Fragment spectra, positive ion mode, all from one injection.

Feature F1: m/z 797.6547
[797.6498   100 C46H90N2O6P+ (precursor); 184.0733   93 C5H15NO4P+; 370.3413   15; 657.5847   15; 656.5687   12; 491.0492   9; 622.1525   6; 563.0734   5; 738.5804   3; 738.5254   3; 781.8853   3]
Interpretation: Ion C46H90N2O6P+, likely [M+H]+ of C46H89N2O6P; structure open. Estimated probability 0.95. Observed at 6.8 min.

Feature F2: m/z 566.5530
[264.2683   100 C18H34N+; 265.2727   16; 548.5458   11; 282.2787   11 C18H36NO+; 176.9805   6; 107.0835   6; 83.0853   6 C6H11+; 253.2738   5; 313.2737   5 C19H37O3+; 487.8807   4; 284.2961   4; 549.5575   3; 518.5278   3; 283.2868   2; 252.2706   2]
Interpretation: ceramide; Cer 18:1;O2/18:0; C36H71NO3; [M+H]+. Double-bond positions are not determined. Observed at 6.8 min.

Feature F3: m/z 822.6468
[822.6395   100 C48H89NO7P+ (precursor); 681.5820   23; 184.0732   19 C5H15NO4P+; 642.6135   15; 203.1815   10; 580.5430   9 C40H70NO+; 278.2822   7 C19H36N+; 804.6491   7; 712.5339   5; 660.6128   5; 659.5949   3 C43H79O4+]
Interpretation: Level 3: PC O-40:5 | C48H88NO7P | [M+H]+. Observed at 7.0 min.

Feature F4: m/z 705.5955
[705.5906   100 C39H82N2O6P+ (precursor); 184.0744   75; 357.2418   14; 373.0888   12; 293.2263   8 C22H29+; 361.2776   3]
Interpretation: sphingomyelin; SM 34:0;O2; C39H81N2O6P; [M+H]+. Observed at 6.4 min.

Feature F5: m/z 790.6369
[184.0738   100 C5H15NO4P+; 790.6276   23 C44H89NO8P+ (precursor); 185.0754   11; 133.0862   5; 177.1123   5; 112.0994   4; 173.0948   3; 420.0258   2; 89.0573   2; 773.5605   2; 505.8688   2; 186.0790   2; 649.5244   1]
Interpretation: Fragments are those of a phosphatidylcholine. Mass fits PC 36:0, C44H88NO8P, as [M+H]+. Sum composition; the individual chains are not resolved. Observed at 7.0 min.

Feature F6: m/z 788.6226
[788.6147   100 C44H87NO8P+ (precursor); 184.0736   54 C5H15NO4P+; 124.9989   6 C2H6O4P+; 164.0063   3; 309.2792   2 C20H37O2+; 773.0618   2; 71.0742   2; 87.0463   1; 564.0692   1; 183.9339   1; 281.0549   1]
Interpretation: [M+H]+ of PC 36:1, C44H86NO8P (rule-based lipid annotation). Observed at 6.9 min.

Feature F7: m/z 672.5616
[327.2888   100 C20H39O3+; 293.2223   23; 187.1485   23 C14H19+; 123.1159   16 C9H15+; 211.1481   13 C16H19+; 129.0699   12 C10H9+; 157.0963   11; 591.4922   9; 529.4181   8; 201.1621   8; 195.1223   7 C8H19O5+; 655.5297   5 C42H71O5+; 444.1475   5; 163.1479   4; 107.0826   3; 371.1252   2]
Interpretation: Best ion formula, uncertain: C42H74NO5+. Observed at 6.8 min.

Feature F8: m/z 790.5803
[184.0728   100 C5H15NO4P+; 790.5746   30 C46H81NO7P+ (precursor); 649.5177   10; 650.5118   4; 508.2725   2; 460.9581   2; 86.0956   2; 732.5660   1; 133.0835   1]
Interpretation: Level 3: PC O-38:7 | C46H80NO7P | [M+H]+. Observed at 6.2 min.

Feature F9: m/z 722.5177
[184.0743   100; 359.2604   96; 119.0859   37 C9H11+; 281.1930   29; 360.2620   27; 216.1793   24; 171.1142   20; 184.1071   5]
Interpretation: Composition C41H73NO7P+; not identified further. Estimated probability 0.98. Observed at 6.3 min.

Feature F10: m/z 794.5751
[794.5692   100 C45H81NO8P+ (precursor); 184.0723   45 C5H15NO4P+; 86.0968   3 C5H12N+; 185.0759   2]
Interpretation: Ion C45H81NO8P+, likely [M+H]+ of C45H80NO8P; structure open. Estimated probability 1.00. Observed at 6.2 min.

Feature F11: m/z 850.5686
[665.5474   100; 695.5046   23; 184.0736   16; 474.9935   15; 401.4508   11; 460.9436   10; 429.0866   9; 502.3272   9 C26H49NO6P+; 221.0858   8; 669.4795   8; 416.0765   8; 147.0622   8; 807.4370   7; 550.0107   7; 793.5528   7; 371.1031   7 C20H20O5P+; 666.5563   4 C40H77NO4P+; 298.0826   4 C13H17NO5P+]
Interpretation: Fragments are those of a phosphatidylserine. Mass fits PS 41:6, C47H80NO10P, as [M+H]+. Sum composition; the individual chains are not resolved. Observed at 5.9 min.

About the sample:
Acquired on: 6560 Q-TOF LC/MS
Study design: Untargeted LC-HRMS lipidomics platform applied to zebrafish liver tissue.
Run type: pooled QC
Study: Lipidomics of zebrafish liver tissues
Repository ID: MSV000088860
